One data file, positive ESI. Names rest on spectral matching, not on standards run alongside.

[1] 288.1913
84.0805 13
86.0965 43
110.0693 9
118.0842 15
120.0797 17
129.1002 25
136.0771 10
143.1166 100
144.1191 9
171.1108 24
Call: C13H26N3O4+; most likely C13H25N3O4 as [M+H]+. No structure assigned. tR 85 s.
Annotated peaks: 143.1166 C7H15N2O+; 86.0965 C5H12N+; 84.0805 C5H10N+
Chance of each structure for C13H25N3O4 [M+H]+: Gly-Ile-Val, CCC(C)C(NC(=O)CN)C(=O)NC(C(=O)O)C(C)C: 0.17; Gly-Leu-Val, CC(C)CC(NC(=O)CN)C(=O)NC(C(=O)O)C(C)C: 0.09; Gly-Val-Ile, CCC(C)C(NC(=O)C(NC(=O)CN)C(C)C)C(=O)O: 0.03; other: 0.71

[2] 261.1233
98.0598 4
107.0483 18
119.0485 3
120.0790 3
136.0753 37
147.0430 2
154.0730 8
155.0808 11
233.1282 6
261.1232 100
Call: Formula C14H16N2O3, ion [M+H]+. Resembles cyclo(tyrosyl-prolyl) (O=C1C(Cc2ccc(O)cc2)N=C(O)C2CCCN12) but not peak for peak; possibly an isomer. Compound class: Organic acids and derivatives > Carboxylic acids and derivatives. tR 87 s.
Annotated peaks: 261.1232 C14H17N2O3+ precursor; 233.1282 C13H17N2O2+ loss of CO; 155.0808 C7H11N2O2+; 154.0730 C7H10N2O2+•; 147.0430 C9H7O2+; 136.0753 C8H10NO+; 119.0485 C8H7O+; 107.0483 C7H7O+; 98.0598 C5H8NO+

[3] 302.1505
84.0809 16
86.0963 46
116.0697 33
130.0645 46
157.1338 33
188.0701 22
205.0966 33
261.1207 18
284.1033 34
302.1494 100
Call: The ion is C16H20N3O3+. Class: Carboxylic acids and derivatives. tR 88 s.
Annotated peaks: 302.1494 C16H20N3O3+ precursor; 261.1207 C14H17N2O3+ loss of C2H3N; 205.0966 C11H13N2O2+ loss of C5H7NO; 188.0701 C11H10NO2+; 130.0645 C9H8N+; 116.0697 C5H10NO2+; 86.0963 C5H12N+; 84.0809 C5H10N+

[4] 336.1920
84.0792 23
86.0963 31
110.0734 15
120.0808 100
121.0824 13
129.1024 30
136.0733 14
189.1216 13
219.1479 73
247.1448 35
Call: C17H26N3O4+; most likely C17H25N3O4 as [M+H]+. No structure assigned. tR 88 s.
Annotated peaks: 247.1448 C14H19N2O2+ loss of C3H7NO2; 219.1479 C13H19N2O+; 189.1216 C8H17N2O3+; 86.0963 C5H12N+

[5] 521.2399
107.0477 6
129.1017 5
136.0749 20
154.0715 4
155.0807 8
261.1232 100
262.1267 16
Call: The ion is C28H33N4O6+. Class: Carboxylic acids and derivatives. tR 88 s.
Annotated peaks: 261.1232 C14H17N2O3+; 155.0807 C7H11N2O2+; 154.0715 C4H12NO5+; 136.0749 C8H10NO+

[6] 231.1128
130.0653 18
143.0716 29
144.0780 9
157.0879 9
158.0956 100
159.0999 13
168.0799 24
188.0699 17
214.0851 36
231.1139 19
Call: Tetrahydroharman-3-carboxylic acid, C13H14N2O2, [M+H]+, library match (level 2). SMILES CC1NC(C(=O)O)Cc2c1[nH]c1ccccc21 Regioisomers cannot be ruled out by MS2. Compound class: Alkaloids and derivatives / Harmala alkaloids. tR 91 s.
Annotated peaks: 231.1139 C13H15N2O2+ precursor; 214.0851 C13H12NO2+ loss of NH3; 188.0699 C11H10NO2+ loss of C2H5N; 168.0799 C12H10N+ loss of CH5NO2; 158.0956 C11H12N+ loss of C2H3NO2; 143.0716 C10H9N+•; 130.0653 C9H8N+ indolylmethyl (quinolinium)

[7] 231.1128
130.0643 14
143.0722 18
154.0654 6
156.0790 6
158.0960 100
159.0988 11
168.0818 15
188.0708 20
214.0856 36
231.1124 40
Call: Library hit: Tetrahydroharman-3-carboxylic acid; C13H14N2O2; [M+H]+; CC1NC(C(=O)O)Cc2c1[nH]c1ccccc21. Stereochemistry is not determined. Belongs to Alkaloids and derivatives > Harmala alkaloids. tR 92 s.
Annotated peaks: 231.1124 C13H15N2O2+ precursor; 214.0856 C13H12NO2+ loss of NH3; 188.0708 C11H10NO2+ loss of C2H5N; 158.0960 C11H12N+ loss of C2H3NO2; 154.0654 C11H8N+ loss of C2H7NO2; 143.0722 C10H9N+•; 130.0643 C9H8N+ indolylmethyl (quinolinium)

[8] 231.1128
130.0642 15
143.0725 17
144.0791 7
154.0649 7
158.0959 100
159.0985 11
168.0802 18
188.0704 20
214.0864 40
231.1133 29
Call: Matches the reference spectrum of Tetrahydroharman-3-carboxylic acid. Formula C13H14N2O2, ion [M+H]+, structure C(=O)(O)C1Cc2c([nH]c3ccccc23)C(C)N1. Isomers are not excluded. Compound class: Alkaloids and derivatives / Harmala alkaloids. tR 93 s.
Annotated peaks: 231.1133 C13H15N2O2+ precursor; 214.0864 C13H12NO2+ loss of NH3; 188.0704 C11H10NO2+ loss of C2H5N; 168.0802 C12H10N+ loss of CH5NO2; 158.0959 C11H12N+ loss of C2H3NO2; 154.0649 C11H8N+ loss of C2H7NO2; 144.0791 C10H10N+ loss of C3H5NO2; 143.0725 C10H9N+•; 130.0642 C9H8N+ indolylmethyl (quinolinium)

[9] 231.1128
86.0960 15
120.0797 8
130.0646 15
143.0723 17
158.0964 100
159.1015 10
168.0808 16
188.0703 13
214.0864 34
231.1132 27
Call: Formula C13H14N2O2, ion [M+H]+. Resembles Tetrahydroharman-3-carboxylic acid (CC1NC(C(=O)O)Cc2c1[nH]c1ccccc21) but not peak for peak; possibly an isomer. Belongs to Alkaloids and derivatives / Harmala alkaloids. tR 97 s.
Annotated peaks: 231.1132 C13H15N2O2+ precursor; 214.0864 C13H12NO2+ loss of NH3; 188.0703 C11H10NO2+ loss of C2H5N; 168.0808 C12H10N+ loss of CH5NO2; 158.0964 C11H12N+ loss of C2H3NO2; 143.0723 C10H9N+•; 130.0646 C9H8N+

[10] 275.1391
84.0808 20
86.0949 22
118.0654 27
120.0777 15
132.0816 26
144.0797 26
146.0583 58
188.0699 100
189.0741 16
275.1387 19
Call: C15H19N2O3+; most likely C15H18N2O3 as [M+H]+. No structure assigned. Class: Indoles and derivatives. tR 98 s.
Annotated peaks: 275.1387 C15H19N2O3+ precursor; 188.0699 C11H10NO2+ loss of C4H9NO; 146.0583 C9H8NO+; 144.0797 C10H10N+; 118.0654 C8H8N+; 84.0808 C5H10N+
Chance of each structure for C15H18N2O3 [M+H]+: CC(=O)C(C)NC(Cc1c[nH]c2ccccc12)C(=O)O (in silico): 0.09; 3-(1H-indol-3-yl)-2-(2-methylpropanamido)propanoic acid, CC(C)C(=O)NC(Cc1c[nH]c2ccccc12)C(=O)O: 0.08; other: 0.83

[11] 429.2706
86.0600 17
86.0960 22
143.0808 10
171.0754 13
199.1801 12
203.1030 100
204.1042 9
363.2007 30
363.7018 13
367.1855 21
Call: C20H37N4O6+; most likely C20H36N4O6 as [M+H]+. No structure assigned. tR 99 s.
Annotated peaks: 363.2007 C18H27N4O4+ loss of C2H10O2; 203.1030 C8H15N2O4+; 199.1801 C11H23N2O+; 171.0754 C7H11N2O3+; 143.0808 C6H11N2O2+; 86.0960 C5H12N+; 86.0600 C4H8NO+

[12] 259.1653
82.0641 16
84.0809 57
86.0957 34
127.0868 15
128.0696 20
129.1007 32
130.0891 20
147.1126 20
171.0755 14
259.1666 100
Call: C12H23N2O4+; most likely C12H22N2O4 as [M+H]+. No structure assigned. tR 99 s.
Annotated peaks: 259.1666 C12H23N2O4+ precursor; 171.0755 C7H11N2O3+ loss of C5H12O; 147.1126 C6H15N2O2+; 128.0696 C6H10NO2+; 127.0868 C6H11N2O+; 86.0957 C5H12N+; 84.0809 C5H10N+; 82.0641 C5H8N+

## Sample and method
Species named by the depositors: Homo sapiens
Instrument: maXis
Preparation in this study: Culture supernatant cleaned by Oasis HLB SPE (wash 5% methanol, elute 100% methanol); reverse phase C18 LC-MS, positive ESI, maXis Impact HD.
Material: culture supernatant
Method: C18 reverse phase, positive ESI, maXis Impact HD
Strain: Staphylococcus lugdunensis M23590
Medium: reinforced clostridial medium
Extract: SPE, 100% methanol elution
Setting: aerobic
Project: HMP cultures full set
Keywords: bacteria, cultures, gut
Accession: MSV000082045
